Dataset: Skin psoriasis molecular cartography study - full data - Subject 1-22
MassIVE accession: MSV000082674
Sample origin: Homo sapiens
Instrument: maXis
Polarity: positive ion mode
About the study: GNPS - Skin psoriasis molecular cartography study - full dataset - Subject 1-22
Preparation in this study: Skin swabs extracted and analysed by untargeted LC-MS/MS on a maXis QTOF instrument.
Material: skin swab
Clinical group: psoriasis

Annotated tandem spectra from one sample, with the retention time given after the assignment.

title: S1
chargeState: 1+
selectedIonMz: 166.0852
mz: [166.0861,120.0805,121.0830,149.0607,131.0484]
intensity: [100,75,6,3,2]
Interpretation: Composition C9H12NO2+; not identified further. Class: Carboxylic acids and derivatives. Confidence 1.00. RT 0.9 min.
Peaks:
  m/z 120.0805 C8H10N+ (CH2O2 lost)
  m/z 166.0861 C9H12NO2+ precursor

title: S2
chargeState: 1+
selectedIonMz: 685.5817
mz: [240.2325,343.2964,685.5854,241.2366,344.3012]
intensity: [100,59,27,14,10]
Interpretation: Composition C38H77N4O6+; not identified further. Confidence 0.97. RT 4.7 min.
Peaks:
  m/z 240.2325 C15H30NO+
  m/z 343.2964 C19H39N2O3+
  m/z 685.5854 C38H77N4O6+ precursor

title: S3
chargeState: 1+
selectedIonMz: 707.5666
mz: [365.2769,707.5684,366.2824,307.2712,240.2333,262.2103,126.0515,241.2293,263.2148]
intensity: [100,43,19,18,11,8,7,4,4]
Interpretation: Composition C38H76N4NaO6+; not identified further. Class: Carboxylic acids and derivatives. Confidence 0.98. RT 4.7 min.
Peaks:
  m/z 240.2333 C15H30NO+
  m/z 262.2103 C12H28N3O3+
  m/z 707.5684 C38H76N4NaO6+ precursor

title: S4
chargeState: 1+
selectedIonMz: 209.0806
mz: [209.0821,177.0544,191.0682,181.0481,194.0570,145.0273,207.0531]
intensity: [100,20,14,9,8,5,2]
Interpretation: Ion C11H13O4+, likely [M+H]+ of C11H12O4; structure open. Confidence 0.98. RT 3.3 min.
Candidates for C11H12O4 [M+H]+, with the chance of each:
  Methyl ferulate, COC(=O)C=Cc1ccc(O)c(OC)c1 0.35
  Sinapaldehyde, COc1cc(C=CC=O)cc(OC)c1O 0.04
  other 0.61
Peaks:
  m/z 145.0273 C9H5O2+ (C2H8O2 lost)
  m/z 177.0544 C10H9O3+ (CH4O lost)
  m/z 181.0481 C9H9O4+ (C2H4 lost)
  m/z 194.0570 C10H10O4+•
  m/z 209.0821 C11H13O4+ precursor

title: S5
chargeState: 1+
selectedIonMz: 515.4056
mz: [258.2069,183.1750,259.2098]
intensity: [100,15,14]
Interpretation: Composition C28H55N2O6+; not identified further. Class: Carboxylic acids and derivatives. Confidence 0.99. RT 5.5 min.
Peaks:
  m/z 183.1750 C12H23O+
  m/z 258.2069 C14H28NO3+

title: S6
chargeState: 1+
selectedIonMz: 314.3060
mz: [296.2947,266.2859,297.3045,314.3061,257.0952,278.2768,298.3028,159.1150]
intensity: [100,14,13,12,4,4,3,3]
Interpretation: Ion C19H40NO2+, likely [M+H]+ of C19H39NO2; structure open. Confidence 0.98. RT 5.7 min.
Peaks:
  m/z 266.2859 C18H36N+ (CH4O2 lost)
  m/z 296.2947 C19H38NO+ (H2O lost)
  m/z 314.3061 C19H40NO2+ precursor

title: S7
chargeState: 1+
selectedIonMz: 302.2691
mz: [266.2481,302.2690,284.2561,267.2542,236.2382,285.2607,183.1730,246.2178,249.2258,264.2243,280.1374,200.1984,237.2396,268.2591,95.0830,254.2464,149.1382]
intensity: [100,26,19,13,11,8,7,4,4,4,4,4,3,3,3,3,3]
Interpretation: Ion C17H36NO3+, likely [M+H]+ of C17H35NO3; structure open. Confidence 0.91. RT 4.6 min.
Candidates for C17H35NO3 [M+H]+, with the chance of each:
  2-dodecyl-5-(hydroxymethyl)pyrrolidine-3,4-diol, CCCCCCCCCCCCC1NC(CO)C(O)C1O 0.06
  other 0.94
Peaks:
  m/z 183.1730 C12H23O+
  m/z 236.2382 C16H30N+ (CH6O3 lost)
  m/z 266.2481 C17H32NO+ (2 H2O lost)
  m/z 284.2561 C17H34NO2+ (H2O lost)
  m/z 302.2690 C17H36NO3+ precursor
